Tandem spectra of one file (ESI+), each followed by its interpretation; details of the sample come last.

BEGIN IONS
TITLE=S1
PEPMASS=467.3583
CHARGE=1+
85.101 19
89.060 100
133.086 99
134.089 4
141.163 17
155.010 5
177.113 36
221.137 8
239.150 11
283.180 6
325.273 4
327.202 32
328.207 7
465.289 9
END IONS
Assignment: C24H51O8+; most likely C24H50O8 as [M+H]+. No structure assigned. Likely class: Organooxygen compounds. Estimated probability 0.95. It comes off at 249 s.
Ranked candidates for C24H50O8 [M+H]+: CCCCCCCCCCOCCOCCOCCOCCOCCOCCOCCO 0.47; other 0.53
Peak formulas, by exact mass: 85.101 = C6H13+; 89.060 = C4H9O2+; 133.086 = C6H13O3+; 177.113 = C8H17O4+; 327.202 = C14H31O8+

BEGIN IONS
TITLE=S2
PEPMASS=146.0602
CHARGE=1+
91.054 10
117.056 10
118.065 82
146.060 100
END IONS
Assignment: Ion formula C9H8NO+; adduct and structure open. Estimated probability 1.00. It comes off at 155 s.
Peak formulas, by exact mass: 91.054 = C7H7+ (loss of C2HNO); 118.065 = C8H8N+ (loss of CO); 146.060 = C9H8NO+ precursor

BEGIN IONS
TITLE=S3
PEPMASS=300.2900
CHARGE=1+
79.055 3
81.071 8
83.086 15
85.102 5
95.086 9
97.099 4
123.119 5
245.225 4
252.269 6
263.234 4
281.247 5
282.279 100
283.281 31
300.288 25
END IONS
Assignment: Ion formula C18H38NO2+; adduct and structure open. Estimated probability 1.00. It comes off at 324 s.
Peak formulas, by exact mass: 81.071 = C6H9+; 83.086 = C6H11+; 85.102 = C6H13+; 95.086 = C7H11+; 252.269 = C17H34N+ (loss of CH4O2); 282.279 = C18H36NO+ (loss of H2O); 300.288 = C18H38NO2+ precursor

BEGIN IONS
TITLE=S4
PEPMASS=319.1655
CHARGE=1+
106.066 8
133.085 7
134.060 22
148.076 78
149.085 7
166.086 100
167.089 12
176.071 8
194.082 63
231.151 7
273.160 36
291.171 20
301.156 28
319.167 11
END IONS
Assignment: C17H23N2O4+; most likely C17H22N2O4 as [M+H]+. No structure assigned. Estimated probability 0.95. It comes off at 160 s.
Peak formulas, by exact mass: 106.066 = C7H8N+; 134.060 = C8H8NO+; 148.076 = C9H10NO+; 166.086 = C9H12NO2+; 176.071 = C10H10NO2+; 194.082 = C10H12NO3+; 273.160 = C16H21N2O2+ (loss of CH2O2); 291.171 = C16H23N2O3+ (loss of CO); 301.156 = C17H21N2O3+ (loss of H2O); 319.167 = C17H23N2O4+ precursor

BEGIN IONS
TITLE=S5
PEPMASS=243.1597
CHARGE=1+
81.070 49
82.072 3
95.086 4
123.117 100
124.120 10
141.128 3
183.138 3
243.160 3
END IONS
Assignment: C13H23O4+; most likely C13H22O4 as [M+H]+. No structure assigned. Estimated probability 0.94. It comes off at 209 s.
Peak formulas, by exact mass: 81.070 = C6H9+; 123.117 = C9H15+; 243.160 = C13H23O4+ precursor

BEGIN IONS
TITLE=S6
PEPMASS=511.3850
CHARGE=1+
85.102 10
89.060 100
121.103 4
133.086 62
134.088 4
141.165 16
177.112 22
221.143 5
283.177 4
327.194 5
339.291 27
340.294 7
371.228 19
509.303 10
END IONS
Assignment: C26H55O9+; most likely C26H54O9 as [M+H]+. No structure assigned. Likely class: Organooxygen compounds. Estimated probability 0.93. It comes off at 249 s.
Ranked candidates for C26H54O9 [M+H]+: CCCCCCCCCCOCCOCCOCCOCCOCCOCCOCCOCCO 0.30; CC(C)CCCCCCCOCCOCCOCCOCCOCCOCCOCCOCCO 0.04; CCCCCC(CCC)COCCOCCOCCOCCOCCOCCOCCOCCO 0.04; other 0.62
Peak formulas, by exact mass: 85.102 = C6H13+; 89.060 = C4H9O2+; 133.086 = C6H13O3+; 141.165 = C10H21+; 177.112 = C8H17O4+; 371.228 = C16H35O9+

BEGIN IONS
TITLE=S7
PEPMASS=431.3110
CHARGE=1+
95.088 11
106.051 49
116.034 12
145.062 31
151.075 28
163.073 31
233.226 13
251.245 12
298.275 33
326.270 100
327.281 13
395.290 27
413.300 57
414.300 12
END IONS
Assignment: C22H43N2O6+; most likely C22H42N2O6 as [M+H]+. No structure assigned. Likely class: Carboxylic acids and derivatives. Estimated probability 0.93. It comes off at 264 s.
Ranked candidates for C22H42N2O6 [M+H]+: N-3-hydroxy-13-methyl-hexadecanoyl glycyl-serine, CC(C)CCCCCCCCCCCC(O)CC(=O)NCC(=O)NC(CO)C(=O)O 0.46; CCCCCCCCCCCCCCC(O)CC(=O)NCC(=O)NC(CO)C(=O)O (in silico) 0.04; other 0.50
Peak formulas, by exact mass: 106.051 = C3H8NO3+; 116.034 = C4H6NO3+; 151.075 = C9H11O2+; 233.226 = C17H29+; 298.275 = C18H36NO2+; 326.270 = C19H36NO3+; 395.290 = C22H39N2O4+ (loss of 2 H2O); 413.300 = C22H41N2O5+ (loss of H2O)

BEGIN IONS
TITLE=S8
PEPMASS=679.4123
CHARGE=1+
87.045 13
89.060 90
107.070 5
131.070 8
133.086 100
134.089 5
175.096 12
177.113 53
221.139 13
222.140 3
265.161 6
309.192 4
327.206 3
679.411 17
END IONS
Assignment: Ion formula C30H63O16+; adduct and structure open. Likely class: Organooxygen compounds. Estimated probability 0.98. It comes off at 152 s.
Peak formulas, by exact mass: 87.045 = C4H7O2+; 89.060 = C4H9O2+; 107.070 = C4H11O3+; 131.070 = C6H11O3+; 133.086 = C6H13O3+; 175.096 = C8H15O4+; 177.113 = C8H17O4+; 221.139 = C10H21O5+; 679.411 = C30H63O16+ precursor

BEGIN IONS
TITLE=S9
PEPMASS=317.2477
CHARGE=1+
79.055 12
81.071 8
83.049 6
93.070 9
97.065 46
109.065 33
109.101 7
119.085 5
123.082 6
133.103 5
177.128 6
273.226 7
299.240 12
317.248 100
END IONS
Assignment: Ion formula C21H33O2+; adduct and structure open. Likely class: Steroids and steroid derivatives. Estimated probability 1.00. It comes off at 233 s.
Ranked candidates for C21H32O2 [M+H]+: 20-hydroxypregn-4-en-3-one, CC(O)C1CCC2C3CCC4=CC(=O)CCC4(C)C3CCC12C 0.25; Calusterone, CC1CC2=CC(=O)CCC2(C)C2CCC3(C)C(CCC3(C)O)C12 0.08; Ethyltestosterone, CCC1(O)CCC2C3CCC4=CC(=O)CCC4(C)C3CCC21C 0.08; CC1CCC2C3CCC4=CC(=O)CCC4(C)C3CCC2(C)C1O 0.06; CCC12CCC3C(CCC4=CC(=O)CCC43C)C1CCC2(C)O 0.03; other 0.50
Peak formulas, by exact mass: 79.055 = C6H7+; 81.071 = C6H9+; 83.049 = C5H7O+; 93.070 = C7H9+; 97.065 = C6H9O+; 109.065 = C7H9O+; 109.101 = C8H13+; 177.128 = C12H17O+; 317.248 = C21H33O2+ precursor

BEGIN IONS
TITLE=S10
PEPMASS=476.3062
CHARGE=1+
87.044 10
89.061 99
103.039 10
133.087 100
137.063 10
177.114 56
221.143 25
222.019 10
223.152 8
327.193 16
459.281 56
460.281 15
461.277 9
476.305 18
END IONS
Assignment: Ion formula C20H46NO11+; adduct and structure open. Likely class: Organooxygen compounds. Estimated probability 0.93. It comes off at 56 s.
Peak formulas, by exact mass: 87.044 = C4H7O2+; 89.061 = C4H9O2+; 103.039 = C4H7O3+; 133.087 = C6H13O3+; 177.114 = C11H15NO+•; 459.281 = C20H43O11+ (loss of NH3); 476.305 = C20H46NO11+ precursor

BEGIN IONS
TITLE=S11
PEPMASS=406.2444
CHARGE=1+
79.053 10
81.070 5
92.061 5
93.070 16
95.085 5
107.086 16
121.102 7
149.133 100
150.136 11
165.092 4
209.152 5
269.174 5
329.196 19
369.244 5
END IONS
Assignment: C19H36NO8+; most likely C19H32O8 as [M+NH4]+. No structure assigned. Likely class: Carboxylic acids and derivatives. Estimated probability 0.93. It comes off at 217 s.
Peak formulas, by exact mass: 79.053 = C6H7+; 81.070 = C6H9+; 93.070 = C7H9+; 95.085 = C7H11+; 107.086 = C8H11+; 121.102 = C9H13+; 149.133 = C11H17+; 269.174 = C15H25O4+; 329.196 = C17H29O6+ (loss of C2H7NO2)

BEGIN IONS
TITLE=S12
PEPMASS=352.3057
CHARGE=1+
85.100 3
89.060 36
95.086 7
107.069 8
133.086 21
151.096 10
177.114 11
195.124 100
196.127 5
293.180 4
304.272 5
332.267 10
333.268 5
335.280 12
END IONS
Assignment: C18H42NO5+; most likely C18H38O5 as [M+NH4]+. No structure assigned. Likely class: Organooxygen compounds. Estimated probability 0.94. It comes off at 254 s.
Ranked candidates for C18H38O5 [M+NH4]+: 2-[2-[2-(2-decoxyethoxy)ethoxy]ethoxy]ethanol, CCCCCCCCCCOCCOCCOCCOCCO 0.49; 2-[2-[2-[2-(2-methylnonoxy)ethoxy]ethoxy]ethoxy]ethanol, CCCCCCCC(C)COCCOCCOCCOCCO 0.06; 2-[2-[2-[2-(8-methylnonoxy)ethoxy]ethoxy]ethoxy]ethanol, CC(C)CCCCCCCOCCOCCOCCOCCO 0.06; 2-[2-[2-[2-(2-propylheptoxy)ethoxy]ethoxy]ethoxy]ethanol, CCCCCC(CCC)COCCOCCOCCOCCO 0.04; other 0.35
Peak formulas, by exact mass: 95.086 = C7H11+; 151.096 = C6H15O4+; 195.124 = C8H19O5+; 335.280 = C18H39O5+ (loss of NH3)

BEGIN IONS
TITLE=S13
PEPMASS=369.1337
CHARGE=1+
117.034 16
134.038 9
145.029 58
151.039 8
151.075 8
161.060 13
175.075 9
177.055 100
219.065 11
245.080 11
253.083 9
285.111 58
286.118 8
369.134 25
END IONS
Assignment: curcumin, C21H20O6, [M+H]+, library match (level 2). SMILES COc1cc(C=CC(=O)CC(=O)C=Cc2ccc(O)c(OC)c2)ccc1O The spectrum does not separate it from COc1cc(C=CC(=O)C=C(O)C=Cc2ccc(O)c(OC)c2)ccc1O. (Phenylpropanoids and polyketides / Diarylheptanoids). It comes off at 244 s.
Peak formulas, by exact mass: 117.034 = C8H5O+; 145.029 = C9H5O2+; 151.039 = C8H7O3+; 151.075 = C9H11O2+; 161.060 = C10H9O2+; 175.075 = C11H11O2+; 177.055 = C10H9O3+; 219.065 = C12H11O4+; 245.080 = C14H13O4+; 285.111 = C17H17O4+ (loss of C4H4O2); 369.134 = C21H21O6+ precursor

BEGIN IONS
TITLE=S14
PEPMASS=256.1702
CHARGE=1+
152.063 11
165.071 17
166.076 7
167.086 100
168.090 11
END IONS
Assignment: Ion formula C17H22NO+; adduct and structure open. Likely class: Benzene and substituted derivatives. Estimated probability 1.00. It comes off at 178 s.
Peak formulas, by exact mass: 152.063 = C12H8+•; 167.086 = C13H11+ (loss of C4H11NO)

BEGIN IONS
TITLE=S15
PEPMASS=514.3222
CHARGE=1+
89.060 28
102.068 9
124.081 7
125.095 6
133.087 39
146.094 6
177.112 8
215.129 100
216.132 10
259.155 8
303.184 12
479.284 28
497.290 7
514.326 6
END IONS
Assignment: C23H48NO11+; most likely C23H44O11 as [M+NH4]+. No structure assigned. Estimated probability 0.90. It comes off at 169 s.
Ranked candidates for C23H44O11 [M+NH4]+: O=C(O)CCCCCCCC(=O)OCCOCCOCCOCCOCCOCCOCCO (in silico) 0.20; other 0.80
Peak formulas, by exact mass: 89.060 = C4H9O2+; 125.095 = C8H13O+; 133.087 = C6H13O3+; 177.112 = C8H17O4+; 215.129 = C11H19O4+; 259.155 = C13H23O5+; 479.284 = C23H43O10+ (loss of H2O + NH3); 514.326 = C23H48NO11+ precursor

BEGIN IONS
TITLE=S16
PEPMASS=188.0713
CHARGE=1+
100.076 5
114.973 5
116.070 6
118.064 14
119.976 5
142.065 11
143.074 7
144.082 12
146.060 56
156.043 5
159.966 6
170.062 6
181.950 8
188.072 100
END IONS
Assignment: Ion formula C11H10NO2+; adduct and structure open. Estimated probability 0.95. It comes off at 48 s.
Peak formulas, by exact mass: 142.065 = C10H8N+ (loss of CH2O2); 143.074 = C10H9N+•; 144.082 = C10H10N+ (loss of CO2); 146.060 = C9H8NO+ (loss of C2H2O); 188.072 = C11H10NO2+ precursor

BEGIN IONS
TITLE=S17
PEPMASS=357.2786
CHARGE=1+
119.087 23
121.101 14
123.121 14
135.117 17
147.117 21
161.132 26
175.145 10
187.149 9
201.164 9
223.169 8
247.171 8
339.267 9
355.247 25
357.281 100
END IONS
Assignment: Ion formula C24H37O2+; adduct and structure open. Estimated probability 0.99. It comes off at 303 s.
Peak formulas, by exact mass: 119.087 = C9H11+; 121.101 = C9H13+; 135.117 = C10H15+; 147.117 = C11H15+; 161.132 = C12H17+; 187.149 = C14H19+; 201.164 = C15H21+; 223.169 = C14H23O2+; 339.267 = C24H35O+ (loss of H2O); 357.281 = C24H37O2+ precursor

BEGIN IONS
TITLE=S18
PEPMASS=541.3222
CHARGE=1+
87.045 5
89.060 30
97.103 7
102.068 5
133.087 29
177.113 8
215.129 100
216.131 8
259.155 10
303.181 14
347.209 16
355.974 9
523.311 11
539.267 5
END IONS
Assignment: C25H49O12+; most likely C25H48O12 as [M+H]+. No structure assigned. Estimated probability 0.93. It comes off at 171 s.
Ranked candidates for C25H48O12 [M+H]+: O=C(O)CCCCCCCC(=O)OCCOCCOCCOCCOCCOCCOCCOCCO (in silico) 0.19; other 0.81
Peak formulas, by exact mass: 87.045 = C4H7O2+; 89.060 = C4H9O2+; 177.113 = C8H17O4+; 215.129 = C11H19O4+; 259.155 = C13H23O5+; 303.181 = C15H27O6+; 523.311 = C25H47O11+ (loss of H2O)

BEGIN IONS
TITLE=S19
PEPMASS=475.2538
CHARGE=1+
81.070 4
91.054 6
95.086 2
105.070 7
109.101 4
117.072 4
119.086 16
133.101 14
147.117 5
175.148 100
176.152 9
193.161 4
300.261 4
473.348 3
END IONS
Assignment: Level 4: C23H38O10 | [M+H]+. It comes off at 225 s.
Peak formulas, by exact mass: 81.070 = C6H9+; 91.054 = C7H7+; 105.070 = C8H9+; 119.086 = C9H11+; 133.101 = C10H13+; 147.117 = C11H15+; 175.148 = C13H19+

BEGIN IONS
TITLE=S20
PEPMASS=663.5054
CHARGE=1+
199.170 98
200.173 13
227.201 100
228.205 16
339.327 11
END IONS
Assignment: Ion formula C36H71O10+; adduct and structure open. This ion alone may not settle the call. Estimated probability 0.90. It comes off at 433 s.
Peak formulas, by exact mass: 199.170 = C12H23O2+; 227.201 = C14H27O2+; 339.327 = C22H43O2+

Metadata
Species: Homo sapiens
Acquired on: maXis
Material: feces (swab extract)
Extract: 90% ethanol-water
Dataset: AMG Veg 500 09222016
